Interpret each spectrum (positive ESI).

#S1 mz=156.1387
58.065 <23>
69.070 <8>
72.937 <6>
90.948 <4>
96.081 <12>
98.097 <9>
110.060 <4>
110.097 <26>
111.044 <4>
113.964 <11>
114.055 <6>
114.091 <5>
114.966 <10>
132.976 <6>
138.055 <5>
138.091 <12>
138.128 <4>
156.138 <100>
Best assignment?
Ion formula C9H18NO+; adduct and structure open. May be an in-source fragment. RT = 1.1 min.
Peaks: 58.065 C3H8N+; 69.070 C5H9+; 96.081 C6H10N+; 98.097 C6H12N+; 110.097 C7H12N+; 114.091 C6H12NO+; 138.128 C9H16N+; 156.138 C9H18NO+ precursor

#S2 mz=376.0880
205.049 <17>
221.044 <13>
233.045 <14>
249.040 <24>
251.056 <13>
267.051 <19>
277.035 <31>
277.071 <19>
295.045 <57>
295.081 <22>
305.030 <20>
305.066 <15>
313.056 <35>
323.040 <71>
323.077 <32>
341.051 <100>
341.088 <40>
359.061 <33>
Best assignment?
C14H18NO11+; most likely C14H14O11 as [M+NH4]+. No structure assigned. RT = 1.2 min.
Peaks: 205.049 C11H9O4+; 221.044 C11H9O5+; 233.045 C12H9O5+; 249.040 C12H9O6+; 251.056 C12H11O6+; 267.051 C12H11O7+; 277.035 C13H9O7+; 295.045 C13H11O8+; 305.030 C14H9O8+; 313.056 C13H13O9+; 323.040 C14H11O9+; 341.051 C14H13O10+; 359.061 C14H15O11+

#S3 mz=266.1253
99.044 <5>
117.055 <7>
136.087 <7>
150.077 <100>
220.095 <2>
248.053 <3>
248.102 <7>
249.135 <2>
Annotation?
C11H16N5O3+; most likely C11H15N5O3 as [M+H]+. No structure assigned. RT = 2.3 min.
Peaks: 99.044 C5H7O2+; 117.055 C5H9O3+; 136.087 C7H10N3+; 150.077 C6H8N5+
Chance of each structure for C11H15N5O3 [M+H]+: N6-Methyl-deoxyadenosine, CNc1ncnc2c1ncn2C1CC(O)C(CO)O1: 0.22; something else: 0.78

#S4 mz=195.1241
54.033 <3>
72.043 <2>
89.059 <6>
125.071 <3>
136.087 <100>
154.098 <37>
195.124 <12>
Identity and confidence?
Ion formula C9H15N4O+; adduct and structure open. RT = 1.6 min.
Peaks: 136.087 C7H10N3+; 154.098 C7H12N3O+; 195.124 C9H15N4O+ precursor

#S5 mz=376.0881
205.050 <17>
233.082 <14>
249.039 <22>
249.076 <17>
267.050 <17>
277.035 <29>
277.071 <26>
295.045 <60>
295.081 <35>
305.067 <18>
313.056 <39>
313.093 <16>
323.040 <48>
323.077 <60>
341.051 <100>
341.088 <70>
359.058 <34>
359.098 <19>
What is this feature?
C14H18NO11+; most likely C14H14O11 as [M+NH4]+. No structure assigned. RT = 2.0 min.
Peaks: 205.050 C11H9O4+; 233.082 C13H13O4+; 249.039 C12H9O6+; 249.076 C13H13O5+; 267.050 C12H11O7+; 277.035 C13H9O7+; 295.045 C13H11O8+; 313.056 C13H13O9+; 323.040 C14H11O9+; 341.051 C14H13O10+

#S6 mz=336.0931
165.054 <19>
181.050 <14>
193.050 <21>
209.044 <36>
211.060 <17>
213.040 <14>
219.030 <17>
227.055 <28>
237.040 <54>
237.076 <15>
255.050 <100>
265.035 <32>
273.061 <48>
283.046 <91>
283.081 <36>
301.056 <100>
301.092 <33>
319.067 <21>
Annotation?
The ion is best explained as C12H18NO10+. RT = 1.3 min.
Peaks: 165.054 C9H9O3+; 181.050 C9H9O4+; 193.050 C10H9O4+; 209.044 C10H9O5+; 211.060 C10H11O5+; 213.040 C9H9O6+; 219.030 C11H7O5+; 227.055 C10H11O6+; 237.040 C11H9O6+; 255.050 C11H11O7+; 265.035 C12H9O7+; 273.061 C11H13O8+; 283.046 C12H11O8+; 301.056 C12H13O9+; 319.067 C12H15O10+

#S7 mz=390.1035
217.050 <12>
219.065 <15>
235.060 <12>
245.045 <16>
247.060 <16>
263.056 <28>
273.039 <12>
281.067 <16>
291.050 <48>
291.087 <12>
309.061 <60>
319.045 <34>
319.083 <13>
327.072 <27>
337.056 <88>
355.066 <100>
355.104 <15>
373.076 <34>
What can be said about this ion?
C15H20NO11+; most likely C15H16O11 as [M+NH4]+. No structure assigned. RT = 1.2 min.
Peaks: 217.050 C12H9O4+; 219.065 C12H11O4+; 235.060 C12H11O5+; 245.045 C13H9O5+; 247.060 C13H11O5+; 263.056 C13H11O6+; 273.039 C14H9O6+; 281.067 C13H13O7+; 291.050 C14H11O7+; 309.061 C14H13O8+; 319.045 C15H11O8+; 327.072 C14H15O9+; 337.056 C15H13O9+; 355.066 C15H15O10+; 373.076 C15H17O11+

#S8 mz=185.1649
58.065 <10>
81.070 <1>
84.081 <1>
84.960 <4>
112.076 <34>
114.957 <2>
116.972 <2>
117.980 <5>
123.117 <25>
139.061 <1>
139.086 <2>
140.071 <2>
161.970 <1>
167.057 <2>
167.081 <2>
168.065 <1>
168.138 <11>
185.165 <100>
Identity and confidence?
Ion formula C10H21N2O+; adduct and structure open. RT = 1.2 min.
Peaks: 58.065 C3H8N+; 81.070 C6H9+; 112.076 C6H10NO+; 123.117 C9H15+; 168.138 C10H18NO+; 185.165 C10H21N2O+ precursor

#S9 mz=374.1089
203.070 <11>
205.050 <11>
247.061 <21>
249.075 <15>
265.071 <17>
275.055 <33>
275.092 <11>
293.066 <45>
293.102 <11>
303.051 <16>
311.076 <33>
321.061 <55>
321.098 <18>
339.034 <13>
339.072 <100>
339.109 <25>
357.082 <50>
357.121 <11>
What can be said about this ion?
C15H20NO10+; most likely C15H16O10 as [M+NH4]+. No structure assigned. RT = 2.3 min.
Peaks: 203.070 C12H11O3+; 205.050 C11H9O4+; 247.061 C13H11O5+; 249.075 C13H13O5+; 265.071 C13H13O6+; 275.055 C14H11O6+; 293.066 C14H13O7+; 303.051 C15H11O7+; 311.076 C14H15O8+; 321.061 C15H13O8+; 339.072 C15H15O9+; 357.082 C15H17O10+

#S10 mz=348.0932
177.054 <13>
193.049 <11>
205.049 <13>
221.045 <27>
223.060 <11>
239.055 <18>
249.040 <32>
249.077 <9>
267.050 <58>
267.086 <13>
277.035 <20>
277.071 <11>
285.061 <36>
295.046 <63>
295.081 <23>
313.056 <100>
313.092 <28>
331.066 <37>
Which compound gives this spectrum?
C13H18NO10+; most likely C13H14O10 as [M+NH4]+. No structure assigned. RT = 1.2 min.
Peaks: 177.054 C10H9O3+; 193.049 C10H9O4+; 205.049 C11H9O4+; 221.045 C11H9O5+; 223.060 C11H11O5+; 239.055 C11H11O6+; 249.040 C12H9O6+; 267.050 C12H11O7+; 277.035 C13H9O7+; 285.061 C12H13O8+; 295.046 C13H11O8+; 313.056 C13H13O9+; 331.066 C13H15O10+

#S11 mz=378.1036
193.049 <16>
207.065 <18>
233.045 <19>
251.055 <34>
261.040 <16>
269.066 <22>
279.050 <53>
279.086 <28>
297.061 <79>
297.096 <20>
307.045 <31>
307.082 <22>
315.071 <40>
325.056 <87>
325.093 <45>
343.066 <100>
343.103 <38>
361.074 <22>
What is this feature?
C14H20NO11+; most likely C14H16O11 as [M+NH4]+. No structure assigned. RT = 2.3 min.
Peaks: 193.049 C10H9O4+; 207.065 C11H11O4+; 233.045 C12H9O5+; 251.055 C12H11O6+; 261.040 C13H9O6+; 269.066 C12H13O7+; 279.050 C13H11O7+; 297.061 C13H13O8+; 307.045 C14H11O8+; 315.071 C13H15O9+; 325.056 C14H13O9+; 343.066 C14H15O10+

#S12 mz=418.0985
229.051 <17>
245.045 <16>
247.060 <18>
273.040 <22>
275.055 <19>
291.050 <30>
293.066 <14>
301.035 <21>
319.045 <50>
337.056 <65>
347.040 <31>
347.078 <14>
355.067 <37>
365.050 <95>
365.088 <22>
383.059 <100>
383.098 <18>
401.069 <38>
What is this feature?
Ion formula C16H20NO12+; adduct and structure open. RT = 1.2 min.
Peaks: 229.051 C13H9O4+; 245.045 C13H9O5+; 247.060 C13H11O5+; 273.040 C14H9O6+; 275.055 C14H11O6+; 291.050 C14H11O7+; 293.066 C14H13O7+; 301.035 C15H9O7+; 319.045 C15H11O8+; 337.056 C15H13O9+; 347.040 C16H11O9+; 355.067 C15H15O10+; 365.050 C16H13O10+; 383.059 C16H15O11+; 401.069 C16H17O12+

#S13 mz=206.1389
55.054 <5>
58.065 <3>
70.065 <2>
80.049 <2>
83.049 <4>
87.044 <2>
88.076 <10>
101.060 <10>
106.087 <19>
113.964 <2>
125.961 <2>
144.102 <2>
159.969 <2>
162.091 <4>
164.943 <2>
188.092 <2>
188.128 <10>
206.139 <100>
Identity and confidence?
C9H20NO4+; most likely C9H19NO4 as [M+H]+. No structure assigned. RT = 1.1 min.
Peaks: 55.054 C4H7+; 58.065 C3H8N+; 70.065 C4H8N+; 80.049 C5H6N+; 83.049 C5H7O+; 87.044 C4H7O2+; 88.076 C4H10NO+; 101.060 C5H9O2+; 106.087 C4H12NO2+; 144.102 C7H14NO2+; 188.128 C9H18NO3+; 206.139 C9H20NO4+ precursor
Chance of each structure for C9H19NO4 [M+H]+: 4-[bis(2-hydroxyethyl)amino]pentanoic acid, CC(CCC(=O)O)N(CCO)CCO: 0.18; 5-[bis(2-hydroxyethyl)amino]pentanoic acid, O=C(O)CCCCN(CCO)CCO: 0.09; something else: 0.73

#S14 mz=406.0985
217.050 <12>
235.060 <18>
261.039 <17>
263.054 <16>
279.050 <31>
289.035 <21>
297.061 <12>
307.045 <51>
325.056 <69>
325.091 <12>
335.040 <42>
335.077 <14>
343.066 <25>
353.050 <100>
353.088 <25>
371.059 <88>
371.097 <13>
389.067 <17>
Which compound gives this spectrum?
C15H20NO12+; most likely C15H16O12 as [M+NH4]+. No structure assigned. Class: Carboxylic acids and derivatives. RT = 1.2 min.
Peaks: 217.050 C12H9O4+; 235.060 C12H11O5+; 261.039 C13H9O6+; 263.054 C13H11O6+; 279.050 C13H11O7+; 289.035 C14H9O7+; 297.061 C13H13O8+; 307.045 C14H11O8+; 325.056 C14H13O9+; 335.040 C15H11O9+; 343.066 C14H15O10+; 353.050 C15H13O10+; 371.059 C15H15O11+

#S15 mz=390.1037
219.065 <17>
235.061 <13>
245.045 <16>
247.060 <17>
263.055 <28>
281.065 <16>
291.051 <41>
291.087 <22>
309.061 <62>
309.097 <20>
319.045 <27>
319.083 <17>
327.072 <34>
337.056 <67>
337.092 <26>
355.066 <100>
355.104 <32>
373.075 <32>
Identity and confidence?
C15H20NO11+; most likely C15H16O11 as [M+NH4]+. No structure assigned. RT = 2.2 min.
Peaks: 219.065 C12H11O4+; 235.061 C12H11O5+; 245.045 C13H9O5+; 247.060 C13H11O5+; 263.055 C13H11O6+; 281.065 C13H13O7+; 291.051 C14H11O7+; 309.061 C14H13O8+; 319.045 C15H11O8+; 327.072 C14H15O9+; 337.056 C15H13O9+; 355.066 C15H15O10+; 373.075 C15H17O11+

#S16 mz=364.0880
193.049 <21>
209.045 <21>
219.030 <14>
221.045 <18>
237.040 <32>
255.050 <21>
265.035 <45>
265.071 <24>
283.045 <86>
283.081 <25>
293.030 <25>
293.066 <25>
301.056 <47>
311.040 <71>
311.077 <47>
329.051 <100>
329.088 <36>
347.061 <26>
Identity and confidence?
C13H18NO11+; most likely C13H14O11 as [M+NH4]+. No structure assigned. RT = 1.2 min.
Peaks: 193.049 C10H9O4+; 209.045 C10H9O5+; 219.030 C11H7O5+; 221.045 C11H9O5+; 237.040 C11H9O6+; 255.050 C11H11O7+; 265.035 C12H9O7+; 283.045 C12H11O8+; 293.030 C13H9O8+; 301.056 C12H13O9+; 311.040 C13H11O9+; 329.051 C13H13O10+; 347.061 C13H15O11+

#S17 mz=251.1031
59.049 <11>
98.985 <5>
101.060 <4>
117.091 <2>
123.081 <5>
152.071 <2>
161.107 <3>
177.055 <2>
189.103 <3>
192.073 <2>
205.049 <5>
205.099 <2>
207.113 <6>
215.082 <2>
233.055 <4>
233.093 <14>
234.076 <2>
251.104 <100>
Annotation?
C12H15N2O4+; most likely C12H14N2O4 as [M+H]+. No structure assigned. RT = 2.3 min.
Peaks: 59.049 C3H7O+; 101.060 C5H9O2+; 123.081 C8H11O+; 152.071 C8H10NO2+; 161.107 C10H13N2+; 177.055 C10H9O3+; 189.103 C11H13N2O+; 205.049 C11H9O4+; 207.113 C11H15N2O2+; 215.082 C12H11N2O2+; 233.093 C12H13N2O3+; 234.076 C12H12NO4+; 251.104 C12H15N2O4+ precursor

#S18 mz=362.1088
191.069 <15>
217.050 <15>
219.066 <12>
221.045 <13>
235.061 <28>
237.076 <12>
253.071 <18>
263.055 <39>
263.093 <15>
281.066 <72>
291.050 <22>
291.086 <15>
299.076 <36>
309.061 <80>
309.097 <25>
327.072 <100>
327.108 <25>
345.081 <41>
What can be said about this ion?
C14H20NO10+; most likely C14H16O10 as [M+NH4]+. No structure assigned. RT = 2.2 min.
Peaks: 191.069 C11H11O3+; 217.050 C12H9O4+; 219.066 C12H11O4+; 221.045 C11H9O5+; 235.061 C12H11O5+; 237.076 C12H13O5+; 253.071 C12H13O6+; 263.055 C13H11O6+; 281.066 C13H13O7+; 291.050 C14H11O7+; 299.076 C13H15O8+; 309.061 C14H13O8+; 327.072 C14H15O9+; 345.081 C14H17O10+

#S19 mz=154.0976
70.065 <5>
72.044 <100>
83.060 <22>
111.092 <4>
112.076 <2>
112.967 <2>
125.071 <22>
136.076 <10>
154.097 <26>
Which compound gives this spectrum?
Ion formula C7H12N3O+; adduct and structure open. RT = 1.5 min.
Peaks: 70.065 C4H8N+; 72.044 C3H6NO+; 83.060 C4H7N2+; 111.092 C6H11N2+; 125.071 C6H9N2O+; 154.097 C7H12N3O+ precursor

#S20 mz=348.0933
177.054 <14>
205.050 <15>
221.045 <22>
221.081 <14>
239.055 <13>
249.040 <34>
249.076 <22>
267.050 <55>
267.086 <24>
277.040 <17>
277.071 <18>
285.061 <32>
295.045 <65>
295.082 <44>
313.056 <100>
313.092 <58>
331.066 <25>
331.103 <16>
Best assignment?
C13H18NO10+; most likely C13H14O10 as [M+NH4]+. No structure assigned. Class: Carboxylic acids and derivatives. RT = 2.3 min.
Peaks: 177.054 C10H9O3+; 205.050 C11H9O4+; 221.045 C11H9O5+; 221.081 C12H13O4+; 239.055 C11H11O6+; 249.040 C12H9O6+; 267.050 C12H11O7+; 285.061 C12H13O8+; 295.045 C13H11O8+; 313.056 C13H13O9+; 331.066 C13H15O10+

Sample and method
Source given for the study: Cyanobacteria
Mass spectrometer: Q Exactive
Study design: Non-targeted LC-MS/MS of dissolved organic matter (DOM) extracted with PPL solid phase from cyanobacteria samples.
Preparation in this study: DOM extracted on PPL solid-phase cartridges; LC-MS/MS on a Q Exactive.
Extract: PPL solid phase extraction
Material: dissolved organic matter PPL extract
Study: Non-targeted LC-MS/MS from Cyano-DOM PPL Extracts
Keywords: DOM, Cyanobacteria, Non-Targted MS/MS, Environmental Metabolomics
